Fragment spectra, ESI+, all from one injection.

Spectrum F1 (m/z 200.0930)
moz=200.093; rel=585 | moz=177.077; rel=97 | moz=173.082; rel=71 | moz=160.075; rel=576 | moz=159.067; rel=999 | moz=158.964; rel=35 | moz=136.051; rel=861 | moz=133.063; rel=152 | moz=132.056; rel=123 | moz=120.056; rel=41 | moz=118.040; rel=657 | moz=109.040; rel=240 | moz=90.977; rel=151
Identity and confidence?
Ion formula C10H10N5+; adduct and structure open. (p = 0.93). Elutes at 730 s.

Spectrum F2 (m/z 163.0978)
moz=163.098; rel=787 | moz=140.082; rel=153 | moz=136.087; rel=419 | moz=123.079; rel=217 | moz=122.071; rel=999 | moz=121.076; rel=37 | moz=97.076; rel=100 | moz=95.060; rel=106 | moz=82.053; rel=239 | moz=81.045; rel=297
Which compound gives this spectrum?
Peaks explained: 136.087 C7H10N3+, 122.071 C6H8N3+, 97.076 C5H9N2+, 95.060 C5H7N2+, 81.045 C4H5N2+. Ion formula C8H11N4+; adduct and structure open. (p = 1.00). Elutes at 685 s.

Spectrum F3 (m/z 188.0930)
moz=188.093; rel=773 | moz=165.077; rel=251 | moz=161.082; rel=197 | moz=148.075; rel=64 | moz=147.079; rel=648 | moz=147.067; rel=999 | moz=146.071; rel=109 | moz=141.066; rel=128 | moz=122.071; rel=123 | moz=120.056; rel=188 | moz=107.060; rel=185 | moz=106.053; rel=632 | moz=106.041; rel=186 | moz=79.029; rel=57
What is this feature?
Assigned ions: 161.082 C8H9N4+, 147.067 C7H7N4+, 120.056 C6H6N3+. Ion formula C9H10N5+; adduct and structure open. (p = 0.98). Elutes at 699 s.

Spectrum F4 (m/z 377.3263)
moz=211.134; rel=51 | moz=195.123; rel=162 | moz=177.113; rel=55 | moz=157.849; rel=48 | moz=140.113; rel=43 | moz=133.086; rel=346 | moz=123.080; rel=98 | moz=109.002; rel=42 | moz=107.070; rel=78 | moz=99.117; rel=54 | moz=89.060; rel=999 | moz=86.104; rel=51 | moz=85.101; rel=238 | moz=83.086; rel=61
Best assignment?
C21H45O5+; most likely C21H44O5 as [M+H]+. No structure assigned. Likely class: Organooxygen compounds. (p = 0.96). Elutes at 669 s.
Chance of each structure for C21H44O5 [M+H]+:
  2-[2-[2-(2-tridecoxyethoxy)ethoxy]ethoxy]ethanol, CCCCCCCCCCCCCOCCOCCOCCOCCO (43%)
  2-[2-[2-[2-(11-methyldodecoxy)ethoxy]ethoxy]ethoxy]ethanol, CC(C)CCCCCCCCCCOCCOCCOCCOCCO (5%)
  not listed (52%)

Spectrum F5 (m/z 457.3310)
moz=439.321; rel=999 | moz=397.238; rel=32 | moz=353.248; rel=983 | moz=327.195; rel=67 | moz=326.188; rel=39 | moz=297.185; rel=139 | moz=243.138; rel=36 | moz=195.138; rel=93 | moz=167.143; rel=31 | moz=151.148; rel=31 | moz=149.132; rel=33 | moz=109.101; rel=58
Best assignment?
Ion formula C29H45O4+; adduct and structure open. (p = 0.99). Elutes at 671 s.

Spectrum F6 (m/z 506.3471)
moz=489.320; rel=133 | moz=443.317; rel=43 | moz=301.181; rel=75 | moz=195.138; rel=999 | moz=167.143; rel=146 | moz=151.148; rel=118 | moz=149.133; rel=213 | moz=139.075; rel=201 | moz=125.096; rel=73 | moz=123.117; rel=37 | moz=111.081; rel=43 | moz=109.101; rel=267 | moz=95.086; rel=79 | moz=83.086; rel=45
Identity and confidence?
Fragments: 195.138 C12H19O2+, 167.143 C11H19O+, 151.148 C11H19+, 149.133 C11H17+, 139.075 C8H11O2+, 109.101 C8H13+. C29H48NO6+; most likely C29H44O6 as [M+NH4]+. No structure assigned. (p = 0.87). Elutes at 678 s.

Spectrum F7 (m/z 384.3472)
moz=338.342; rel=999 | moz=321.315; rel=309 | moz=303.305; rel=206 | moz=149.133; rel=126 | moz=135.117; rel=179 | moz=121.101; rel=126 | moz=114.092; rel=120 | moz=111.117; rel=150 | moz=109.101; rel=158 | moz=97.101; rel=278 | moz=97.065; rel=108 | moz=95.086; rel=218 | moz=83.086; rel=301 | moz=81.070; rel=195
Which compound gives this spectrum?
Main product ions: 338.342 C22H44NO+, 321.315 C22H41O+, 83.086 C6H11+. C23H46NO3+; most likely C23H45NO3 as [M+H]+. No structure assigned. (p = 0.98). Elutes at 691 s.
Chance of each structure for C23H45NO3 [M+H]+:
  23-amino-23-oxotricosanoic acid, NC(=O)CCCCCCCCCCCCCCCCCCCCCC(=O)O (14%)
  not listed (86%)

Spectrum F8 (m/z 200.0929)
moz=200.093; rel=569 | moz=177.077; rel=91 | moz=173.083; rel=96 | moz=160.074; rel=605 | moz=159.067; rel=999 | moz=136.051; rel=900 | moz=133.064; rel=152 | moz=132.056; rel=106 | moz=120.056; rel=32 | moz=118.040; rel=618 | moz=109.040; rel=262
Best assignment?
Main product ions: 159.067 C8H7N4+, 118.040 C6H4N3+. Ion formula C10H10N5+; adduct and structure open. (p = 0.93). Elutes at 707 s.

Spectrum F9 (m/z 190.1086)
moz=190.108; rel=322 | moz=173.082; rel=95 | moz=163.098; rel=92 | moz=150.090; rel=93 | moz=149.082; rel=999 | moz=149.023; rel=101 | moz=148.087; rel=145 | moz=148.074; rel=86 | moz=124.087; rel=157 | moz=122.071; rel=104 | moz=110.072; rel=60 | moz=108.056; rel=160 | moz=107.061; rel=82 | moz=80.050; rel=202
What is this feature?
Main product ions: 149.082 C7H9N4+, 80.050 C5H6N+. Ion formula C9H12N5+; adduct and structure open. (p = 0.99). Elutes at 690 s.

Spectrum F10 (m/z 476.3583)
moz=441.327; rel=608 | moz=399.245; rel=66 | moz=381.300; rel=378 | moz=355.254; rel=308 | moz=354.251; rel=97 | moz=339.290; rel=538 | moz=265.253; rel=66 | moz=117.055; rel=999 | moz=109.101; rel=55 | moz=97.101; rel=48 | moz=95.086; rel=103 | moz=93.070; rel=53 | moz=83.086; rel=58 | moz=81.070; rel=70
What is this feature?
Fragment formulas: 381.300 C23H41O4+, 339.290 C21H39O3+, 265.253 C18H33O+, 117.055 C5H9O3+, 95.086 C7H11+, 81.070 C6H9+. C25H50NO7+; most likely C25H46O7 as [M+NH4]+. No structure assigned. (p = 1.00). Elutes at 670 s.

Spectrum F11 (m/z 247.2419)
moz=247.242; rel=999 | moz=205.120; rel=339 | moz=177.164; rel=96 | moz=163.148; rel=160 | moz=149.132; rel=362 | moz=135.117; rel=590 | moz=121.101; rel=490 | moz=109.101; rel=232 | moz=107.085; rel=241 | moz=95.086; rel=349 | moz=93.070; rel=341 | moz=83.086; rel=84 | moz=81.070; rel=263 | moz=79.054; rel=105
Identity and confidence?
Peaks explained: 135.117 C10H15+, 121.101 C9H13+. Ion formula C18H31+; adduct and structure open. May be an in-source fragment. (p = 1.00). Elutes at 675 s.

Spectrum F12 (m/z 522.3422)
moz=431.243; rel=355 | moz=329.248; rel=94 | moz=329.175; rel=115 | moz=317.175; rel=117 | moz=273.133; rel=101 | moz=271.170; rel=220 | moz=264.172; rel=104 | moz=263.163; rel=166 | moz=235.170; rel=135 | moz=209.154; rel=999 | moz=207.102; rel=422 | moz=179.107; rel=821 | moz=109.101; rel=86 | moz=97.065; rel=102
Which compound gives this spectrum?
Peaks explained: 209.154 C13H21O2+, 207.102 C12H15O3+, 179.107 C11H15O2+. C29H48NO7+; most likely C29H44O7 as [M+NH4]+. No structure assigned. Likely class: Pyrans. (p = 0.94). Elutes at 668 s.

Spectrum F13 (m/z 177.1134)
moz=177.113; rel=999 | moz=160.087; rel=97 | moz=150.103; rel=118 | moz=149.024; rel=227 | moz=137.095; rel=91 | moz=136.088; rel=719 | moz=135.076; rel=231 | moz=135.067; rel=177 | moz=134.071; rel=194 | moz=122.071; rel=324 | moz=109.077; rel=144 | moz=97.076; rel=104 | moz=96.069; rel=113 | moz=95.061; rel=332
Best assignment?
Fragment formulas: 136.088 C7H10N3+, 134.071 C7H8N3+, 122.071 C6H8N3+, 95.061 C5H7N2+. Ion formula C9H13N4+; adduct and structure open. (p = 1.00). Elutes at 706 s.

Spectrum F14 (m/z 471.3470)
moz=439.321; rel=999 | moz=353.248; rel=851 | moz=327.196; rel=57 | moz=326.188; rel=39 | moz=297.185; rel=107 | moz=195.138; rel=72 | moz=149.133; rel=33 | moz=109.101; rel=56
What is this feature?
Fragments: 439.321 C29H43O3+, 353.248 C24H33O2+, 297.185 C20H25O2+, 195.138 C12H19O2+. Ion formula C30H47O4+; adduct and structure open. (p = 1.00). Elutes at 710 s.

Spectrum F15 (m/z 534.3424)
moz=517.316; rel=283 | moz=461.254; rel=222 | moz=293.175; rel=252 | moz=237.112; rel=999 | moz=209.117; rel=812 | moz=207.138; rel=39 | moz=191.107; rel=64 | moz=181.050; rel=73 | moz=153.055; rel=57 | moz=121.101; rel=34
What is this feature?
Assigned ions: 517.316 C30H45O7+, 293.175 C17H25O4+, 237.112 C13H17O4+, 209.117 C12H17O3+. C30H48NO7+; most likely C30H44O7 as [M+NH4]+. No structure assigned. (p = 0.93). Elutes at 665 s.

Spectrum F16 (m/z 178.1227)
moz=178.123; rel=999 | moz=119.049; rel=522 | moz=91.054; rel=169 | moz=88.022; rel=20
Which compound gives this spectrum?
Main product ions: 119.049 C8H7O+, 91.054 C7H7+. Ion formula C11H16NO+; adduct and structure open. (p = 1.00). Elutes at 871 s.
Chance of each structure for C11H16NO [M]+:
  trimethyl(phenacyl)azanium, C[N+](C)(C)CC(=O)c1ccccc1 (51%)
  not listed (49%)

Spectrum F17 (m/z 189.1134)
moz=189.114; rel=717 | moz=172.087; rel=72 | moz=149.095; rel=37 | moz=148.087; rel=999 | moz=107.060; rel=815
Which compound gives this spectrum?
Fragment formulas: 172.087 C10H10N3+, 148.087 C8H10N3+, 107.060 C6H7N2+. Ion formula C10H13N4+; adduct and structure open. (p = 0.99). Elutes at 773 s.

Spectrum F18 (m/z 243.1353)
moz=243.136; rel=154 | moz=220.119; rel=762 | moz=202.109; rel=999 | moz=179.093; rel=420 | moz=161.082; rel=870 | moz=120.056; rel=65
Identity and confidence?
Ion formula C12H15N6+; adduct and structure open. This ion alone may not settle the call. (p = 0.97). Elutes at 711 s.

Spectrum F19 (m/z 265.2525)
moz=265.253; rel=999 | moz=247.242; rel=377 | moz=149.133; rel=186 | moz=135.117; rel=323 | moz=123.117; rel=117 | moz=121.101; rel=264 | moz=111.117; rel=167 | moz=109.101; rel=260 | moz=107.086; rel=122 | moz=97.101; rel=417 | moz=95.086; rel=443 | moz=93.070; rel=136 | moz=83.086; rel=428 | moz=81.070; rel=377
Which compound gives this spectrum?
Fragment formulas: 247.242 C18H31+, 97.101 C7H13+, 95.086 C7H11+, 83.086 C6H11+. Ion formula C18H33O+; adduct and structure open. Likely class: Fatty Acyls. (p = 1.00). Elutes at 675 s.

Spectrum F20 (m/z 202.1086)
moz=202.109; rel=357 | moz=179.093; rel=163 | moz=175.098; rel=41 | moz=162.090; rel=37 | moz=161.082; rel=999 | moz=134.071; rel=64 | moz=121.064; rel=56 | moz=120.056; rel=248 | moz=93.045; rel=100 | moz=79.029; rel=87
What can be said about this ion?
Main product ions: 161.082 C8H9N4+, 120.056 C6H6N3+, 93.045 C5H5N2+. Ion formula C10H12N5+; adduct and structure open. (p = 0.99). Elutes at 699 s.

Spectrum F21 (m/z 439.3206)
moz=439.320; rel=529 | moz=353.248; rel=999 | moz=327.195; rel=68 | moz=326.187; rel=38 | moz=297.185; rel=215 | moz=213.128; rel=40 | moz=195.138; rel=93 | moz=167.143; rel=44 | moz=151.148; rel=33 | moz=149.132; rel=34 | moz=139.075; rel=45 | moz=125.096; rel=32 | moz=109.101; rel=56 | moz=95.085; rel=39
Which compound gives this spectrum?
Fragments: 353.248 C24H33O2+, 327.195 C21H27O3+, 297.185 C20H25O2+, 195.138 C12H19O2+, 139.075 C8H11O2+, 109.101 C8H13+. Ion formula C29H43O3+; adduct and structure open. (p = 0.97). Elutes at 710 s.

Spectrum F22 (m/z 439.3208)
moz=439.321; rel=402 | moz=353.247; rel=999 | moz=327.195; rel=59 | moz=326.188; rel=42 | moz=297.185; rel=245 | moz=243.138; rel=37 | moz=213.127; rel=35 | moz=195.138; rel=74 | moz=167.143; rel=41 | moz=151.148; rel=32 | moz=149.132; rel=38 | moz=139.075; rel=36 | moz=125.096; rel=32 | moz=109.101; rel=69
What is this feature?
Fragments: 353.247 C24H33O2+, 297.185 C20H25O2+, 195.138 C12H19O2+. Ion formula C29H43O3+; adduct and structure open. (p = 0.97). Elutes at 670 s.

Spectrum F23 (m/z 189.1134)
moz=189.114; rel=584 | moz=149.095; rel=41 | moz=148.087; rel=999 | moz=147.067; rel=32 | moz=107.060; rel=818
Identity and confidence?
Fragments: 148.087 C8H10N3+, 107.060 C6H7N2+. Ion formula C10H13N4+; adduct and structure open. (p = 0.99). Elutes at 713 s.

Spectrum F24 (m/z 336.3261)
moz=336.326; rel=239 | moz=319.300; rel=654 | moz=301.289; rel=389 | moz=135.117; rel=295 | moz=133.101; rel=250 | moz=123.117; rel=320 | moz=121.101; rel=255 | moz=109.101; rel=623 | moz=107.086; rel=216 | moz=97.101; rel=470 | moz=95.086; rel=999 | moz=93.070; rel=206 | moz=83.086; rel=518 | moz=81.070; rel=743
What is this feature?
Fragments: 319.300 C22H39O+, 109.101 C8H13+, 95.086 C7H11+, 81.070 C6H9+. C22H42NO+; most likely C22H41NO as [M+H]+. No structure assigned. (p = 0.95). Elutes at 708 s.

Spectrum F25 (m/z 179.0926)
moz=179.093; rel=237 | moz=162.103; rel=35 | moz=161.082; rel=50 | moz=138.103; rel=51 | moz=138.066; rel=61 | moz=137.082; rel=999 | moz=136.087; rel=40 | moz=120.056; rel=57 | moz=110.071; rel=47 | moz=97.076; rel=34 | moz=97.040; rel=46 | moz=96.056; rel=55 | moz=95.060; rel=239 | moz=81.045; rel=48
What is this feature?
Assigned ions: 138.066 C6H8N3O+, 137.082 C6H9N4+, 120.056 C6H6N3+, 95.060 C5H7N2+. Ion formula C8H11N4O+; adduct and structure open. (p = 0.96). Elutes at 705 s.

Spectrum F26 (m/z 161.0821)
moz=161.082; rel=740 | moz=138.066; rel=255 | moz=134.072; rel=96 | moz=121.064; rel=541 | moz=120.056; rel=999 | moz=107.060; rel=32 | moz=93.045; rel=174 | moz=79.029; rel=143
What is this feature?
Assigned ions: 134.072 C7H8N3+, 120.056 C6H6N3+, 93.045 C5H5N2+, 79.029 C4H3N2+. Ion formula C8H9N4+; adduct and structure open. (p = 1.00). Elutes at 674 s.

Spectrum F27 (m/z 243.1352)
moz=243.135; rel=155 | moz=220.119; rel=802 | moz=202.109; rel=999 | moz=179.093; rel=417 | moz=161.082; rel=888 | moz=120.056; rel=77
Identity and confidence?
Ion formula C12H15N6+; adduct and structure open. This ion alone may not settle the call. (p = 0.98). Elutes at 732 s.

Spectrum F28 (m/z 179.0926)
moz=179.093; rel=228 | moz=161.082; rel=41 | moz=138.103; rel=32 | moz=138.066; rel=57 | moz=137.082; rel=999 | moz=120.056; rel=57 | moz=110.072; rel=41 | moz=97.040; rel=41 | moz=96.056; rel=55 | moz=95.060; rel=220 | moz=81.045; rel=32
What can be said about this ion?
Assigned ions: 138.066 C6H8N3O+, 137.082 C6H9N4+, 120.056 C6H6N3+, 95.060 C5H7N2+. Ion formula C8H11N4O+; adduct and structure open. (p = 0.96). Elutes at 674 s.

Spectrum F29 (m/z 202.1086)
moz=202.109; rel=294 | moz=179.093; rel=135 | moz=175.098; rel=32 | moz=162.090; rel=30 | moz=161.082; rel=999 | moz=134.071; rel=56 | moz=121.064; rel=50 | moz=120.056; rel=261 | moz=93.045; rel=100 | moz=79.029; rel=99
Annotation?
Peaks explained: 161.082 C8H9N4+, 120.056 C6H6N3+. Ion formula C10H12N5+; adduct and structure open. (p = 0.99). Elutes at 755 s.

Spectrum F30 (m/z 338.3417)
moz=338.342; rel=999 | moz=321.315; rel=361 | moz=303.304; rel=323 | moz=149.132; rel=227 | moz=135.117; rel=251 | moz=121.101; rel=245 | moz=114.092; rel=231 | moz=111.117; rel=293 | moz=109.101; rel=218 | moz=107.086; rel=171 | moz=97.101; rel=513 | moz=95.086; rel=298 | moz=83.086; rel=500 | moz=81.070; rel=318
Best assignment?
Main product ions: 321.315 C22H41O+, 303.304 C22H39+, 97.101 C7H13+, 83.086 C6H11+. Ion formula C22H44NO+; adduct and structure open. Likely class: Fatty Acyls. (p = 1.00). Elutes at 691 s.

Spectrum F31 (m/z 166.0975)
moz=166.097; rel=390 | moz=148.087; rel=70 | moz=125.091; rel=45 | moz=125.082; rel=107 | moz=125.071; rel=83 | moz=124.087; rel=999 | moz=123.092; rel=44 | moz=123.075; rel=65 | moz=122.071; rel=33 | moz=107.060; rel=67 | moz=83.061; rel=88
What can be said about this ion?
Peaks explained: 124.087 C6H10N3+, 83.061 C4H7N2+. C8H12N3O+; most likely C8H11N3O as [M+H]+. No structure assigned. (p = 0.89). Elutes at 714 s.
Chance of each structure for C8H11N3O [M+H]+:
  N-(2,5-dimethylpyrimidin-4-yl)acetamide, CC(=O)Nc1nc(C)ncc1C (in silico) (9%)
  CC(=O)Nc1cnc(C)nc1C (in silico) (4%)
  CC(=O)Nc1nc(C)cnc1C (in silico) (4%)
  not listed (83%)

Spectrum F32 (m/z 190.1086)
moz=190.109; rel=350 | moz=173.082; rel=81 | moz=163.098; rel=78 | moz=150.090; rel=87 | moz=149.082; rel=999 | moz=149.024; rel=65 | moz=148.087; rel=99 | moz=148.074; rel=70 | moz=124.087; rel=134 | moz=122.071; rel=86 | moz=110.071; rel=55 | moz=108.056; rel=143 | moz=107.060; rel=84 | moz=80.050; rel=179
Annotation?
Assigned ions: 149.082 C7H9N4+, 108.056 C5H6N3+, 80.050 C5H6N+. Ion formula C9H12N5+; adduct and structure open. (p = 0.99). Elutes at 718 s.

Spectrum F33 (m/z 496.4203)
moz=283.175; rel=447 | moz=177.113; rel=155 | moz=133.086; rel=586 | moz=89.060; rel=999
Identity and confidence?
C26H58NO7+; most likely C26H54O7 as [M+NH4]+. No structure assigned. Likely class: Organooxygen compounds. (p = 0.91). Elutes at 676 s.
Chance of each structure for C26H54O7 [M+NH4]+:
  3,6,9,12,15,18-Hexaoxadotriacontan-1-ol, CCCCCCCCCCCCCCOCCOCCOCCOCCOCCOCCO (30%)
  CCCCCCCCCCCCC(C)OCCOCCOCCOCCOCCOCCO (in silico) (7%)
  not listed (63%)

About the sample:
Source given for the study: environmental samples
Instrument: Q Exactive
Preparation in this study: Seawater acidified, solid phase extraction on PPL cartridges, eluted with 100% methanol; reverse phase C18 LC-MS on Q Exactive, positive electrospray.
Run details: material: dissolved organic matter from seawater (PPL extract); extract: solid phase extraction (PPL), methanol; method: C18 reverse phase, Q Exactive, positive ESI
Study: Lab ETNP 2017 and 2018
Accession: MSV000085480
